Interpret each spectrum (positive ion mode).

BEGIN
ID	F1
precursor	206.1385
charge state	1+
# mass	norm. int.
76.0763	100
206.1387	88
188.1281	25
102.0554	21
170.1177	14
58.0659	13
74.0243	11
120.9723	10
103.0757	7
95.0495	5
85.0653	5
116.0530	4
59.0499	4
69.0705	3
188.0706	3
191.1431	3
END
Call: Putatively Dexpanthenol (C9H19NO4, [M+H]+): CC(C)(CO)C(O)C(=O)NCCCO. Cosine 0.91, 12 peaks. Observed at 2.5 min. Collision energy 35.
Assigned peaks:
m/z 206.1387 precursor
m/z 188.1281 C9H18NO3+
m/z 170.1177 C9H16NO2+
m/z 103.0757 C5H11O2+ (*C(O)C(C)(C)CO)
m/z 102.0554 C4H8NO2+ (*C(=O)NCCCO)
m/z 95.0495 C6H7O+
m/z 85.0653 C5H9O+
m/z 76.0763 C3H10NO+
m/z 74.0243 C2H4NO2+
m/z 69.0705 C5H9+
m/z 59.0499 C3H7O+
m/z 58.0659 C3H8N+

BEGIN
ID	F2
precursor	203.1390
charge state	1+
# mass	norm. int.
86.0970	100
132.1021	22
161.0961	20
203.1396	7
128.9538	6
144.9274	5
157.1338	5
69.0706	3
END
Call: Ion C9H19N2O3+, likely [M+H]+ of C9H18N2O3; structure open. Observed at 3.3 min. Collision energy 35.
Assigned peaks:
m/z 203.1396 precursor
m/z 157.1338 C8H17N2O+
m/z 132.1021 C6H14NO2+
m/z 86.0970 C5H12N+
Possible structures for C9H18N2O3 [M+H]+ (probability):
0.11 Ala-Ile, CCC(C)C(NC(=O)C(C)N)C(=O)O
0.06 Ala-Leu, CC(C)CC(NC(=O)C(C)N)C(=O)O
0.83 something else

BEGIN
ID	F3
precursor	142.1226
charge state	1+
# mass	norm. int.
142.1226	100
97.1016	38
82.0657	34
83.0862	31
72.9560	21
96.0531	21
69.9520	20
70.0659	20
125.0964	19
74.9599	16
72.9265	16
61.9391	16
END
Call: The ion is C8H16NO+. Observed at 3.6 min. Collision energy 35.
Assigned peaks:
m/z 142.1226 precursor
m/z 125.0964 C8H13O+
m/z 97.1016 C7H13+
m/z 83.0862 C6H11+
m/z 82.0657 C5H8N+
m/z 70.0659 C4H8N+
Possible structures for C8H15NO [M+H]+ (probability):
0.20 5-amino-2,2,3-trimethylcyclopentan-1-one, CC1CC(N)C(=O)C1(C)C
0.06 4,4,5,5-tetramethylpyrrolidin-2-one, CC1(C)CC(=O)NC1(C)C
0.03 6-hydroxy-2,2-dimethylhexanenitrile, CC(C)(C#N)CCCCO
0.71 something else

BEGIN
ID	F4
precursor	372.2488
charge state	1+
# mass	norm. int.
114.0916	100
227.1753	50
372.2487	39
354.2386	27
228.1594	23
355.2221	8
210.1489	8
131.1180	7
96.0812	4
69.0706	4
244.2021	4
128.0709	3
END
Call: Ion C18H34N3O5+, likely [M+H]+ of C18H33N3O5; structure open. Observed at 2.4 min. Collision energy 35.
Assigned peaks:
m/z 372.2487 precursor
m/z 354.2386 C18H32N3O4+
m/z 228.1594 C12H22NO3+
m/z 227.1753 C12H23N2O2+
m/z 210.1489 C12H20NO2+
m/z 131.1180 C6H15N2O+
m/z 114.0916 C6H12NO+
m/z 96.0812 C6H10N+
Possible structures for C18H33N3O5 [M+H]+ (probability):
0.12 NC(=O)CCCCCNC(=O)CCCCCNC(=O)CCCCC(=O)O (in silico)
0.03 CC(=O)CCC(NC(=O)CCCCCNC(=O)CCCCCN)C(=O)O (in silico)
0.85 something else

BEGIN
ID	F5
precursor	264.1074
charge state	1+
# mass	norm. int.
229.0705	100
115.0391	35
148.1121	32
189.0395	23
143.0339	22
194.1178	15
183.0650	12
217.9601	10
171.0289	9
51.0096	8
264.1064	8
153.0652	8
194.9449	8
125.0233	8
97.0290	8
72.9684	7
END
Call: Ion C10H18NO7+, likely [M+NH4]+ of C10H14O7; structure open. Observed at 3.1 min. Collision energy 35.
Assigned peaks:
m/z 264.1064 precursor
m/z 229.0705 C10H13O6+
m/z 189.0395 C7H9O6+
m/z 183.0650 C9H11O4+
m/z 171.0289 C7H7O5+
m/z 143.0339 C6H7O4+
m/z 125.0233 C6H5O3+
m/z 115.0391 C5H7O3+
m/z 97.0290 C5H5O2+

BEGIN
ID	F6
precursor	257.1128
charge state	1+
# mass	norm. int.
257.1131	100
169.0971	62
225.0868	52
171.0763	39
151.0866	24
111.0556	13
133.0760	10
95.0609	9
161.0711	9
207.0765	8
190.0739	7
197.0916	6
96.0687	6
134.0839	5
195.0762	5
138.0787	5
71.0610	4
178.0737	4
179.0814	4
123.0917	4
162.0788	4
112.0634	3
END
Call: The ion is C11H17N2O5+. Observed at 2.5 min. Collision energy 35.
Assigned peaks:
m/z 257.1131 precursor
m/z 225.0868 C10H13N2O4+
m/z 207.0765 C10H11N2O3+
m/z 197.0916 C9H13N2O3+
m/z 195.0762 C9H11N2O3+
m/z 190.0739 C10H10N2O2+•
m/z 179.0814 C9H11N2O2+
m/z 171.0763 C7H11N2O3+
m/z 169.0971 C8H13N2O2+
m/z 161.0711 C9H9N2O+
m/z 151.0866 C8H11N2O+
m/z 133.0760 C8H9N2+
m/z 123.0917 C7H11N2+
m/z 111.0556 C5H7N2O+
m/z 95.0609 C5H7N2+
m/z 71.0610 C3H7N2+

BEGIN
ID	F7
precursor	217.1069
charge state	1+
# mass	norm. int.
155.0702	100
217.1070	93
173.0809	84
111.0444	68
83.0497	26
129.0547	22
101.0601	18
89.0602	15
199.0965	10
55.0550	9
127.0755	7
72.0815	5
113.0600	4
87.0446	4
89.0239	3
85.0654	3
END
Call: The ion is C10H17O5+. Observed at 2.4 min. Collision energy 35.
Assigned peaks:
m/z 217.1070 precursor
m/z 199.0965 C10H15O4+
m/z 173.0809 C8H13O4+
m/z 155.0702 C8H11O3+
m/z 129.0547 C6H9O3+
m/z 127.0755 C7H11O2+
m/z 111.0444 C6H7O2+
m/z 101.0601 C5H9O2+
m/z 89.0602 C4H9O2+
m/z 83.0497 C5H7O+
m/z 55.0550 C4H7+

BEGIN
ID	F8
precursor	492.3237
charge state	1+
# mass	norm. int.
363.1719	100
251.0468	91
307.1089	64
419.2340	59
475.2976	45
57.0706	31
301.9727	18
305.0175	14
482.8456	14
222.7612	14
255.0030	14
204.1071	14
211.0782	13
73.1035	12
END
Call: Ion C28H47NO4P+, likely [M+NH4]+ of C28H43O4P; structure open. Observed at 3.7 min. Collision energy 35.
Assigned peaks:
m/z 475.2976 C28H44O4P+
m/z 363.1719 C20H28O4P+
m/z 251.0468 C12H12O4P+
m/z 57.0706 C4H9+
Possible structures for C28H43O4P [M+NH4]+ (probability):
0.53 bis(2,4-ditert-butylphenyl) hydrogen phosphate, CC(C)(C)c1ccc(OP(=O)(O)Oc2ccc(C(C)(C)C)cc2C(C)(C)C)c(C(C)(C)C)c1
0.04 bis(2,6-ditert-butylphenyl) hydrogen phosphate, CC(C)(C)c1cccc(C(C)(C)C)c1OP(=O)(O)Oc1c(C(C)(C)C)cccc1C(C)(C)C
0.03 bis(3,5-ditert-butylphenyl) hydrogen phosphate, CC(C)(C)c1cc(OP(=O)(O)Oc2cc(C(C)(C)C)cc(C(C)(C)C)c2)cc(C(C)(C)C)c1
0.40 something else

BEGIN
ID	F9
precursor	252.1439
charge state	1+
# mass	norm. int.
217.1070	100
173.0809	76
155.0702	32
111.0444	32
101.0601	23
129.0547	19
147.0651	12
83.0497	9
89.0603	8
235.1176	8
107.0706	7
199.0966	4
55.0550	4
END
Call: The ion is C10H22NO6+. Observed at 2.4 min. Collision energy 35.
Assigned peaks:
m/z 235.1176 C10H19O6+
m/z 217.1070 C10H17O5+
m/z 199.0966 C10H15O4+
m/z 173.0809 C8H13O4+
m/z 155.0702 C8H11O3+
m/z 147.0651 C6H11O4+
m/z 129.0547 C6H9O3+
m/z 111.0444 C6H7O2+
m/z 107.0706 C4H11O3+
m/z 101.0601 C5H9O2+
m/z 89.0603 C4H9O2+
m/z 83.0497 C5H7O+
m/z 55.0550 C4H7+

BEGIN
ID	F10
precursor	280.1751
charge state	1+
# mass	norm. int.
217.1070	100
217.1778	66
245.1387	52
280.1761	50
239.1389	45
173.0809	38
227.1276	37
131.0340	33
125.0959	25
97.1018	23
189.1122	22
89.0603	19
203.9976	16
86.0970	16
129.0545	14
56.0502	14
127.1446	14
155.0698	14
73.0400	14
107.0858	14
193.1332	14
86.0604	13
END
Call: Ion C12H26NO6+, likely [M+NH4]+ of C12H22O6; structure open. Observed at 2.4 min. Collision energy 35.
Assigned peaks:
m/z 280.1761 precursor
m/z 245.1387 C12H21O5+
m/z 227.1276 C12H19O4+
m/z 217.1070 C10H17O5+
m/z 189.1122 C9H17O4+
m/z 131.0340 C5H7O4+
m/z 129.0545 C6H9O3+
m/z 125.0959 C8H13O+
m/z 107.0858 C8H11+
m/z 97.1018 C7H13+
m/z 89.0603 C4H9O2+

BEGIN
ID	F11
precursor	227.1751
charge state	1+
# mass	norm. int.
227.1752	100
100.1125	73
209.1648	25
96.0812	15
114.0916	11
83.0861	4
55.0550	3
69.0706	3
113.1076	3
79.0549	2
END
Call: The ion is C12H23N2O2+. Observed at 2.4 min. Collision energy 35.
Assigned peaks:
m/z 227.1752 precursor
m/z 209.1648 C12H21N2O+
m/z 114.0916 C6H12NO+
m/z 100.1125 C6H14N+
m/z 96.0812 C6H10N+
m/z 83.0861 C6H11+
m/z 69.0706 C5H9+
m/z 55.0550 C4H7+

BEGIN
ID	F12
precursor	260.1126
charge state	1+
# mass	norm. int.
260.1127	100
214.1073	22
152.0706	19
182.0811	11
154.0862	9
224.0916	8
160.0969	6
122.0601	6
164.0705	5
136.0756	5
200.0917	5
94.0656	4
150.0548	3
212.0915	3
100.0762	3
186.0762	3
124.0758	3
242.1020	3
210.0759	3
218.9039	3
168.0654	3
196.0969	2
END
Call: Ion C11H18NO6+, likely [M+H]+ of C11H17NO6; structure open. Observed at 2.7 min. Collision energy 35.
Assigned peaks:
m/z 260.1127 precursor
m/z 242.1020 C11H16NO5+
m/z 224.0916 C11H14NO4+
m/z 214.1073 C10H16NO4+
m/z 212.0915 C10H14NO4+
m/z 210.0759 C10H12NO4+
m/z 200.0917 C9H14NO4+
m/z 196.0969 C10H14NO3+
m/z 186.0762 C8H12NO4+
m/z 182.0811 C9H12NO3+
m/z 168.0654 C8H10NO3+
m/z 164.0705 C9H10NO2+
m/z 160.0969 C7H14NO3+
m/z 154.0862 C8H12NO2+
m/z 152.0706 C8H10NO2+
m/z 150.0548 C8H8NO2+
m/z 136.0756 C8H10NO+
m/z 124.0758 C7H10NO+
m/z 122.0601 C7H8NO+
m/z 100.0762 C5H10NO+
m/z 94.0656 C6H8N+

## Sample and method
MS platform: Q Exactive
Method: HILIC positive mode DDA
Run type: pooled QC
Sample: material: Marine particulate matter; chromatography: HILIC; SeQuant ZIC- pHILIC (150 x 2.1mm,5um)
Data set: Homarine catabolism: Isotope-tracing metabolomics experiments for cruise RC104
